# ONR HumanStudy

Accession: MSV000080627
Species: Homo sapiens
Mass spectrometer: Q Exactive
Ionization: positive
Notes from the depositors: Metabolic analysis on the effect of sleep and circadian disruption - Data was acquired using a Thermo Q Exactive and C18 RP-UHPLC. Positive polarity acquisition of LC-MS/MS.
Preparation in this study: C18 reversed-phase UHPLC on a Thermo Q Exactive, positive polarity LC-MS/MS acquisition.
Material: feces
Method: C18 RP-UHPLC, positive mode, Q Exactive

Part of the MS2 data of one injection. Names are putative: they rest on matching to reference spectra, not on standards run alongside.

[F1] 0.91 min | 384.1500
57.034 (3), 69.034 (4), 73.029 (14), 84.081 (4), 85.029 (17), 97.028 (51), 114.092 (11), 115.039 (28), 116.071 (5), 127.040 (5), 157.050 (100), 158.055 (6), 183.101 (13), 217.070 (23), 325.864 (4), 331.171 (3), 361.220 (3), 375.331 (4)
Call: C14H26NO11+; most likely C14H22O11 as [M+NH4]+. No structure assigned. Likely class: Organooxygen compounds. Confidence 0.98.
Assigned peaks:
73.029 C3H5O2+
85.029 C4H5O2+
97.028 C5H5O2+
115.039 C5H7O3+
127.040 C6H7O3+
157.050 C7H9O4+
183.101 C10H15O3+
217.070 C9H13O6+

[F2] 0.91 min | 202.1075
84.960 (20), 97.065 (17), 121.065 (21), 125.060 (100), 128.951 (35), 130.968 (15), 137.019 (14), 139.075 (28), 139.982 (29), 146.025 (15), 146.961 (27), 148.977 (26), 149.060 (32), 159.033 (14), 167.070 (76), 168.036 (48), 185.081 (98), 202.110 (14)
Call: C9H16NO4+; most likely C9H12O4 as [M+NH4]+. No structure assigned. Confidence 0.99.
Assigned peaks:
97.065 C6H9O+
121.065 C8H9O+
125.060 C7H9O2+
139.075 C8H11O2+
149.060 C9H9O2+
167.070 C9H11O3+
185.081 C9H13O4+

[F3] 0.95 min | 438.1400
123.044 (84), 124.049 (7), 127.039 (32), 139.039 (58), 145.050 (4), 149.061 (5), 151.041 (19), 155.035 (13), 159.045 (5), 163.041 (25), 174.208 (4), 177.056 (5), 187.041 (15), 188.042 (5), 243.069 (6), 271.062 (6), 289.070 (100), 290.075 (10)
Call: Ion formula C20H24NO10+; adduct and structure open. Confidence 1.00.
Assigned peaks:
123.044 C7H7O2+
127.039 C6H7O3+
139.039 C7H7O3+
145.050 C6H9O4+
149.061 C9H9O2+
155.035 C7H7O4+
159.045 C10H7O2+
243.069 C7H15O9+
289.070 C15H13O6+

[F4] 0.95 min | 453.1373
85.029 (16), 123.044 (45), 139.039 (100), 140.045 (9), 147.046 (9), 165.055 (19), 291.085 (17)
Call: C21H25O11+; most likely C21H24O11 as [M+H]+. No structure assigned. Likely class: Flavonoids. Confidence 0.98.
Ranked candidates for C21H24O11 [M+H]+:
Catechin 7-O-glucopyranoside, OCC1OC(Oc2cc(O)c3c(c2)OC(c2ccc(O)c(O)c2)C(O)C3)C(O)C(O)C1O 0.50
Catechin-5-O-glucoside, OCC1OC(Oc2cc(O)cc3c2CC(O)C(c2ccc(O)c(O)c2)O3)C(O)C(O)C1O 0.17
Catechin 4'-O-glucopyranoside, OCC1OC(Oc2ccc(C3Oc4cc(O)cc(O)c4CC3O)cc2O)C(O)C(O)C1O 0.07
Catechin 3'-glucoside, OCC1OC(Oc2cc(C3Oc4cc(O)cc(O)c4CC3O)ccc2O)C(O)C(O)C1O 0.05
other 0.21
Assigned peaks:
85.029 C4H5O2+
123.044 C7H7O2+
139.039 C7H7O3+
165.055 C9H9O3+
291.085 C15H15O6+

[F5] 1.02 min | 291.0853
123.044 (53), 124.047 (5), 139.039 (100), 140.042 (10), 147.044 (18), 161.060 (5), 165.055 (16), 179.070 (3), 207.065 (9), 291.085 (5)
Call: Level 2: epicatechin | C15H14O6 | [M+H]+ | Oc1cc(O)c2c(c1)OC(c1ccc(O)c(O)c1)C(O)C2 Ambiguous: 3`,4,4`,5,7-Pentahydroxyflavan (Oc1cc(O)c2c(c1)OC(c1ccc(O)c(O)c1)CC2O) fits too.
Assigned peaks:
123.044 C7H7O2+
139.039 C7H7O3+
147.044 C9H7O2+
161.060 C10H9O2+
165.055 C9H9O3+
179.070 C10H11O3+
207.065 C11H11O4+
291.085 precursor

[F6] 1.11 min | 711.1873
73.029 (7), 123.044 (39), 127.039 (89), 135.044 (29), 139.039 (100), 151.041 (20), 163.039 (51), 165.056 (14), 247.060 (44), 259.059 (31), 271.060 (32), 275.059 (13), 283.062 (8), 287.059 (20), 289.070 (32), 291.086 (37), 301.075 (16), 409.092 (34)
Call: C35H35O16+; most likely C35H34O16 as [M+H]+. No structure assigned. Likely class: Flavonoids. Confidence 0.97.
Ranked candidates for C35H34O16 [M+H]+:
Oc1cc(O)c2c(c1)OC(c1ccc(O)c(O)c1)C(OC1OCC(O)C(O)C1O)C2c1c(O)cc(O)c2c1OC(c1ccc(O)c(O)c1)C(O)C2 (in silico) 0.16
Oc1cc(O)c2c(c1)OC(c1ccc(O)c(O)c1)C(O)C2c1c(OC2OCC(O)C(O)C2O)cc(O)c2c1OC(c1ccc(O)c(O)c1)C(O)C2 0.06
other 0.78
Assigned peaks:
73.029 C3H5O2+
123.044 C7H7O2+
127.039 C6H7O3+
135.044 C8H7O2+
139.039 C7H7O3+
163.039 C9H7O3+
247.060 C13H11O5+
259.059 C14H11O5+
271.060 C15H11O5+
275.059 C7H15O11+
283.062 C16H11O5+
287.059 C8H15O11+
289.070 C15H13O6+
291.086 C15H15O6+
301.075 C9H17O11+
409.092 C22H17O8+

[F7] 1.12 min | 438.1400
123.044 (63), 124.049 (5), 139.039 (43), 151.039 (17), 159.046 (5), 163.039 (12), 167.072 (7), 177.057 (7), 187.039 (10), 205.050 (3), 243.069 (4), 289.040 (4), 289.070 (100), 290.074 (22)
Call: C20H24NO10+; most likely C20H20O10 as [M+NH4]+. No structure assigned. Confidence 0.98.
Assigned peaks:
123.044 C7H7O2+
139.039 C7H7O3+
151.039 C8H7O3+
163.039 C9H7O3+
187.039 C11H7O3+
243.069 C7H15O9+
289.070 C15H13O6+

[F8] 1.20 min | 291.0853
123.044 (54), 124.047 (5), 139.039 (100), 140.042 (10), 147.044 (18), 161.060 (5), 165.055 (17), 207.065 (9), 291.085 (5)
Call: Neutral formula C15H14O6 ([M+H]+); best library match epicatechin, SMILES Oc1cc(O)c2c(c1)OC(c1ccc(O)c(O)c1)C(O)C2. Alternative with the same formula: 3`,4,4`,5,7-Pentahydroxyflavan (Oc1cc(O)c2c(c1)OC(c1ccc(O)c(O)c1)CC2O).
Assigned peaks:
123.044 C7H7O2+
139.039 C7H7O3+
147.044 C9H7O2+
161.060 C10H9O2+
165.055 C9H9O3+
207.065 C11H11O4+
291.085 precursor

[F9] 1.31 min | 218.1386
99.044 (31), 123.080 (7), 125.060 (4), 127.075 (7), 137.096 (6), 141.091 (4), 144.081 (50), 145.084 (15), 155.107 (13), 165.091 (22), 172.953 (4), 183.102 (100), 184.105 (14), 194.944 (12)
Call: C10H20NO4+; most likely C10H16O4 as [M+NH4]+. No structure assigned. Confidence 0.95.
Ranked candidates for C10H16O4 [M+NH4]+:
6,9-dioxo-decanoic acid, CC(=O)CCC(=O)CCCCC(=O)O 0.44
other 0.56
Assigned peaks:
99.044 C5H7O2+
125.060 C7H9O2+
127.075 C7H11O2+
137.096 C9H13O+
141.091 C8H13O2+
155.107 C9H15O2+
165.091 C10H13O2+
183.102 C10H15O3+

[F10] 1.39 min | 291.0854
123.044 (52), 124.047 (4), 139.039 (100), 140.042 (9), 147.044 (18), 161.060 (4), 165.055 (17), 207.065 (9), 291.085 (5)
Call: [M+H]+, C15H14O6, Oc1cc(O)c2c(c1)OC(c1ccc(O)c(O)c1)C(O)C2, epicatechin [level 2] The isomer 3`,4,4`,5,7-Pentahydroxyflavan (Oc1cc(O)c2c(c1)OC(c1ccc(O)c(O)c1)CC2O) fits about as well.
Assigned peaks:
123.044 C7H7O2+
139.039 C7H7O3+
147.044 C9H7O2+
161.060 C10H9O2+
165.055 C9H9O3+
207.065 C11H11O4+
291.085 precursor

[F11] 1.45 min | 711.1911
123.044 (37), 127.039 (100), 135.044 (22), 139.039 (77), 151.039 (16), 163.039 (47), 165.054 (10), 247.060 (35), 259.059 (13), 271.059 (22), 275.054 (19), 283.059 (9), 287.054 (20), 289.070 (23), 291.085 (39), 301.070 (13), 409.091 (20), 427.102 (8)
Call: C35H35O16+; most likely C35H34O16 as [M+H]+. No structure assigned. Likely class: Flavonoids. Confidence 0.98.
Ranked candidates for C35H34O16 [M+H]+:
Oc1cc(O)c2c(c1)OC(c1ccc(O)c(O)c1)C(OC1OCC(O)C(O)C1O)C2c1c(O)cc(O)c2c1OC(c1ccc(O)c(O)c1)C(O)C2 (in silico) 0.16
Oc1cc(O)c2c(c1)OC(c1ccc(O)c(O)c1)C(O)C2c1c(OC2OCC(O)C(O)C2O)cc(O)c2c1OC(c1ccc(O)c(O)c1)C(O)C2 0.06
other 0.78
Assigned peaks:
123.044 C7H7O2+
127.039 C6H7O3+
135.044 C8H7O2+
139.039 C7H7O3+
151.039 C8H7O3+
163.039 C9H7O3+
165.054 C9H9O3+
247.060 C13H11O5+
259.059 C14H11O5+
271.059 C15H11O5+
275.054 C14H11O6+
283.059 C16H11O5+
287.054 C15H11O6+
289.070 C15H13O6+
291.085 C15H15O6+
301.070 C16H13O6+
409.091 C22H17O8+
427.102 C22H19O9+

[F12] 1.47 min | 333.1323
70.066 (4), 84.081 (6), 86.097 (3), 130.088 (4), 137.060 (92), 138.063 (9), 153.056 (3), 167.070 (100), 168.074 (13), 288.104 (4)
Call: Ion formula C18H21O6+; adduct and structure open. Confidence 1.00.
Assigned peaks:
137.060 C8H9O2+
167.070 C9H11O3+

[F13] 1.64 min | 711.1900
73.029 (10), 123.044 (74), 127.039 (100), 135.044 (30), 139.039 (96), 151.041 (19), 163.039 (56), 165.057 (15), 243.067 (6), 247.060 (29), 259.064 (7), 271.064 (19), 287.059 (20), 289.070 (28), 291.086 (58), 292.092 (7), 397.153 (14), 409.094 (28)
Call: C35H35O16+; most likely C35H34O16 as [M+H]+. No structure assigned. Likely class: Flavonoids. Confidence 0.96.
Ranked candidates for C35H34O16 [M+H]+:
Oc1cc(O)c2c(c1)OC(c1ccc(O)c(O)c1)C(OC1OCC(O)C(O)C1O)C2c1c(O)cc(O)c2c1OC(c1ccc(O)c(O)c1)C(O)C2 (in silico) 0.16
Oc1cc(O)c2c(c1)OC(c1ccc(O)c(O)c1)C(O)C2c1c(OC2OCC(O)C(O)C2O)cc(O)c2c1OC(c1ccc(O)c(O)c1)C(O)C2 0.06
other 0.78
Assigned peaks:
73.029 C3H5O2+
123.044 C7H7O2+
127.039 C6H7O3+
135.044 C8H7O2+
139.039 C7H7O3+
163.039 C9H7O3+
247.060 C13H11O5+
271.064 C8H15O10+
287.059 C8H15O11+
289.070 C15H13O6+
291.086 C15H15O6+

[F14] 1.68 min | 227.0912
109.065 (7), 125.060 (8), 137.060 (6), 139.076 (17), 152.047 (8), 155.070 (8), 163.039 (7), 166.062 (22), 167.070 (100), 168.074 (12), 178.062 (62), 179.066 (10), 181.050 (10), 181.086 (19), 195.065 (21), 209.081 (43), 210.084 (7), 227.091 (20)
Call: Ion formula C11H15O5+; adduct and structure open. Confidence 1.00.
Assigned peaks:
109.065 C7H9O+
125.060 C7H9O2+
137.060 C8H9O2+
139.076 C8H11O2+
155.070 C8H11O3+
163.039 C9H7O3+
167.070 C9H11O3+
181.050 C9H9O4+
181.086 C10H13O3+
195.065 C10H11O4+
209.081 C11H13O4+
227.091 precursor

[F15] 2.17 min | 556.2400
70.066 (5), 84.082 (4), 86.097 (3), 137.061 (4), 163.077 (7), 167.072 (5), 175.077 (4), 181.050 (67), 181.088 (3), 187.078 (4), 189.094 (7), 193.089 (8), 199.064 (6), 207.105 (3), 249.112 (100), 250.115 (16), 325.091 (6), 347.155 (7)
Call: C26H38NO12+; most likely C26H34O12 as [M+NH4]+. No structure assigned. Confidence 0.98.
Assigned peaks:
181.050 C9H9O4+
249.112 C14H17O4+
325.091 C15H17O8+
347.155 C12H27O11+

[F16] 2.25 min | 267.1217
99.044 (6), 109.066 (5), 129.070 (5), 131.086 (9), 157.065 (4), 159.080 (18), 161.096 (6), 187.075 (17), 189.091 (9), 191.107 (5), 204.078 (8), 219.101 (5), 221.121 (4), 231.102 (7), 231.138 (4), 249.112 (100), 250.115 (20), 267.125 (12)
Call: C14H19O5+; most likely C14H18O5 as [M+H]+. No structure assigned. Confidence 0.94.
Assigned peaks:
99.044 C5H7O2+
109.066 C7H9O+
129.070 C10H9+
131.086 C10H11+
159.080 C11H11O+
161.096 C11H13O+
187.075 C12H11O2+
189.091 C12H13O2+
191.107 C12H15O2+
219.101 C13H15O3+
231.102 C14H15O3+
249.112 C14H17O4+
267.125 precursor

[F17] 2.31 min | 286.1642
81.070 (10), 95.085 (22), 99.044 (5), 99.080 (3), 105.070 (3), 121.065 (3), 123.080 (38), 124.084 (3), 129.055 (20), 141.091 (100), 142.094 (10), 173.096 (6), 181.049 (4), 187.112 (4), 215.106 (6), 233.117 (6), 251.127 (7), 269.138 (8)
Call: C14H24NO5+; most likely C14H20O5 as [M+NH4]+. No structure assigned. Confidence 0.99.
Ranked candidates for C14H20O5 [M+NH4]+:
CC1(C2CCC(C3(C)CCC(=O)O3)O2)CCC(=O)O1 0.10
other 0.90
Assigned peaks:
81.070 C6H9+
95.085 C7H11+
99.044 C5H7O2+
129.055 C6H9O3+
141.091 C8H13O2+
173.096 C12H13O+
215.106 C14H15O2+
233.117 C14H17O3+
251.127 C14H19O4+
269.138 C14H21O5+

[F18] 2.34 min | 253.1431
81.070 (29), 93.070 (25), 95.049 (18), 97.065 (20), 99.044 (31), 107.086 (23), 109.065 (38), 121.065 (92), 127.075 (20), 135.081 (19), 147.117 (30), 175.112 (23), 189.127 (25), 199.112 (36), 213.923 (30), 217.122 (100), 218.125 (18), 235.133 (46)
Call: Level 4: C14H21O4+.
Assigned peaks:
81.070 C6H9+
93.070 C7H9+
95.049 C6H7O+
97.065 C6H9O+
99.044 C5H7O2+
107.086 C8H11+
109.065 C7H9O+
121.065 C8H9O+
127.075 C7H11O2+
135.081 C9H11O+
147.117 C11H15+
175.112 C12H15O+
189.127 C13H17O+
199.112 C14H15O+
217.122 C14H17O2+
235.133 C14H19O3+

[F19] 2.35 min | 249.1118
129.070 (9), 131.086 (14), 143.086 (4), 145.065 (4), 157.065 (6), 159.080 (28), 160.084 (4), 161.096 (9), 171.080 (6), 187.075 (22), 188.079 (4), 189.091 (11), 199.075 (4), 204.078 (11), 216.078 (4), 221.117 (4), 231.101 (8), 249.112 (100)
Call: Ion formula C14H17O4+; adduct and structure open. Confidence 1.00.
Assigned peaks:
129.070 C10H9+
131.086 C10H11+
143.086 C11H11+
145.065 C10H9O+
157.065 C11H9O+
159.080 C11H11O+
161.096 C11H13O+
171.080 C12H11O+
187.075 C12H11O2+
189.091 C12H13O2+
199.075 C13H11O2+
221.117 C13H17O3+
231.101 C14H15O3+
249.112 precursor

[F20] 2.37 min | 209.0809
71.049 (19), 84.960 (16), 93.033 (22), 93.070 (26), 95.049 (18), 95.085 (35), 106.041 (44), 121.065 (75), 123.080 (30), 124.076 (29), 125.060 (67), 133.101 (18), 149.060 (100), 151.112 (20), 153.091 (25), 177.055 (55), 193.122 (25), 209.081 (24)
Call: Ion formula C11H13O4+; adduct and structure open. Confidence 1.00.
Assigned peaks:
71.049 C4H7O+
93.033 C6H5O+
93.070 C7H9+
95.049 C6H7O+
95.085 C7H11+
121.065 C8H9O+
125.060 C7H9O2+
149.060 C9H9O2+
153.091 C9H13O2+
177.055 C10H9O3+
209.081 precursor

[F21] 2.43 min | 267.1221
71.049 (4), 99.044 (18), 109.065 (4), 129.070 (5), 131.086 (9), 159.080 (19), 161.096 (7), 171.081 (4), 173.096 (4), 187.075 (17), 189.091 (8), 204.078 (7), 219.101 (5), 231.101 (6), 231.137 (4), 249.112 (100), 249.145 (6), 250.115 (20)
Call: Ion formula C14H19O5+; adduct and structure open. Confidence 1.00.
Assigned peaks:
71.049 C4H7O+
99.044 C5H7O2+
129.070 C10H9+
131.086 C10H11+
159.080 C11H11O+
161.096 C11H13O+
171.081 C12H11O+
173.096 C12H13O+
187.075 C12H11O2+
189.091 C12H13O2+
219.101 C13H15O3+
231.101 C14H15O3+
249.112 C14H17O4+

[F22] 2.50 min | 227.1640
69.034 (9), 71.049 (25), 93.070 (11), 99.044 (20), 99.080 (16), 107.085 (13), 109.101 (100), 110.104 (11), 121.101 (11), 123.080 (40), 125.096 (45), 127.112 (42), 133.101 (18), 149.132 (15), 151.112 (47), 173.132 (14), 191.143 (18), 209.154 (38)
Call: Ion formula C13H23O3+; adduct and structure open. Confidence 1.00.
Assigned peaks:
69.034 C4H5O+
71.049 C4H7O+
93.070 C7H9+
99.044 C5H7O2+
99.080 C6H11O+
107.085 C8H11+
109.101 C8H13+
121.101 C9H13+
127.112 C8H15O+
133.101 C10H13+
149.132 C11H17+
151.112 C10H15O+
173.132 C13H17+
191.143 C13H19O+
209.154 C13H21O2+

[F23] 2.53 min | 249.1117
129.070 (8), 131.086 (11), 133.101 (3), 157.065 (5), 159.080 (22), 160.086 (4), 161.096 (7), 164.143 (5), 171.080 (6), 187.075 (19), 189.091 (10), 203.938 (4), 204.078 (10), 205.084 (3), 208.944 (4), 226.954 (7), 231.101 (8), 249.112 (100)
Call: Ion formula C14H17O4+; adduct and structure open. Confidence 1.00.
Assigned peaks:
129.070 C10H9+
131.086 C10H11+
133.101 C10H13+
157.065 C11H9O+
159.080 C11H11O+
161.096 C11H13O+
171.080 C12H11O+
187.075 C12H11O2+
189.091 C12H13O2+
231.101 C14H15O3+
249.112 precursor

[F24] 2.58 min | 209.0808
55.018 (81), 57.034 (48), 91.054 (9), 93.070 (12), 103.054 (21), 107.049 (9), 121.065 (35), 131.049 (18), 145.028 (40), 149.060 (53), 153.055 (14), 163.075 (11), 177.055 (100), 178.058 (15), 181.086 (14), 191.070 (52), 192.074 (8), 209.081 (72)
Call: [M+H]+ of C11H12O4. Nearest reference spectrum Sinapaldehyde, COc1cc(C=CC=O)cc(OC)c1O; the fit is partial, so an isomer is as likely. Belongs to Benzenoids > Phenols.
Assigned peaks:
55.018 C3H3O+
91.054 C7H7+
93.070 C7H9+
103.054 C8H7+
107.049 C7H7O+
121.065 C8H9O+
131.049 C9H7O+
145.028 C9H5O2+
149.060 C9H9O2+
153.055 C8H9O3+
177.055 C10H9O3+
191.070 C11H11O3+
209.081 precursor

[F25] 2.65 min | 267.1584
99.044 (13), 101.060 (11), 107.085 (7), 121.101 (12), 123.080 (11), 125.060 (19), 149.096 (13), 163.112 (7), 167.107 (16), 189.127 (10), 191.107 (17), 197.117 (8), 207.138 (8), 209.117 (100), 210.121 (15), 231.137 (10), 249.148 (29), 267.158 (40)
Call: Ion formula C15H23O4+; adduct and structure open. Confidence 1.00.
Assigned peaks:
99.044 C5H7O2+
101.060 C5H9O2+
107.085 C8H11+
121.101 C9H13+
125.060 C7H9O2+
149.096 C10H13O+
163.112 C11H15O+
167.107 C10H15O2+
189.127 C13H17O+
191.107 C12H15O2+
197.117 C11H17O3+
207.138 C13H19O2+
209.117 C12H17O3+
231.137 C15H19O2+
249.148 C15H21O3+
267.158 precursor

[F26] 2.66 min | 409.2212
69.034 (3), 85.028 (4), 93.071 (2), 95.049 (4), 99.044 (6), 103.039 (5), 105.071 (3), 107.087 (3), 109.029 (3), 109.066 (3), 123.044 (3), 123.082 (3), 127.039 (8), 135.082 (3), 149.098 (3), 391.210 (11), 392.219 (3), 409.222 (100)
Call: C22H33O7+ fits the precursor and fragments; [M+H]+ of C22H32O7. Structure not assigned.
Assigned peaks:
69.034 C4H5O+
85.028 C4H5O2+
93.071 C7H9+
95.049 C6H7O+
99.044 C5H7O2+
103.039 C4H7O3+
105.071 C8H9+
107.087 C8H11+
109.029 C6H5O2+
109.066 C7H9O+
123.044 C7H7O2+
127.039 C6H7O3+
391.210 C22H31O6+
409.222 precursor

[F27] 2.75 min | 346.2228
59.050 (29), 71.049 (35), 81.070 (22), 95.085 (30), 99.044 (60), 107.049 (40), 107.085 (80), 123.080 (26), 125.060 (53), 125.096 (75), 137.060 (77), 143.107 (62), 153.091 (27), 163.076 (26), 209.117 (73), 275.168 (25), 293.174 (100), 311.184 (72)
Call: C17H32NO6+; most likely C17H28O6 as [M+NH4]+. No structure assigned. Confidence 0.96.
Assigned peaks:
59.050 C3H7O+
71.049 C4H7O+
81.070 C6H9+
95.085 C7H11+
99.044 C5H7O2+
107.049 C7H7O+
107.085 C8H11+
125.060 C7H9O2+
137.060 C8H9O2+
143.107 C8H15O2+
153.091 C9H13O2+
163.076 C10H11O2+
293.174 C17H25O4+
311.184 C17H27O5+

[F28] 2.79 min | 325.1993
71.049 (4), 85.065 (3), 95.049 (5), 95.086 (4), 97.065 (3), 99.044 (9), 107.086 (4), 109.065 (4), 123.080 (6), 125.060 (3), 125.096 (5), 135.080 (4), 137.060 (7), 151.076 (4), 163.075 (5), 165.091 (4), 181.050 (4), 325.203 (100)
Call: C18H29O5+; most likely C18H28O5 as [M+H]+. No structure assigned. Confidence 0.85.
Assigned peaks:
71.049 C4H7O+
85.065 C5H9O+
95.049 C6H7O+
95.086 C7H11+
97.065 C6H9O+
99.044 C5H7O2+
107.086 C8H11+
109.065 C7H9O+
125.060 C7H9O2+
135.080 C9H11O+
137.060 C8H9O2+
151.076 C9H11O2+
163.075 C10H11O2+
165.091 C10H13O2+
181.050 C9H9O4+
325.203 precursor

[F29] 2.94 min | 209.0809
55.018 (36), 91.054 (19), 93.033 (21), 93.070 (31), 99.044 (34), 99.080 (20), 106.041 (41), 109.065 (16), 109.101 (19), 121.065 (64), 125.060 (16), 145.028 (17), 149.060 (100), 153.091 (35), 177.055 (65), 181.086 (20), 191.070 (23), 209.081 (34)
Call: Ion formula C11H13O4+; adduct and structure open. Confidence 1.00.
Assigned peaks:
55.018 C3H3O+
91.054 C7H7+
93.033 C6H5O+
93.070 C7H9+
99.044 C5H7O2+
109.065 C7H9O+
109.101 C8H13+
121.065 C8H9O+
125.060 C7H9O2+
145.028 C9H5O2+
149.060 C9H9O2+
153.091 C9H13O2+
177.055 C10H9O3+
181.086 C10H13O3+
191.070 C11H11O3+
209.081 precursor
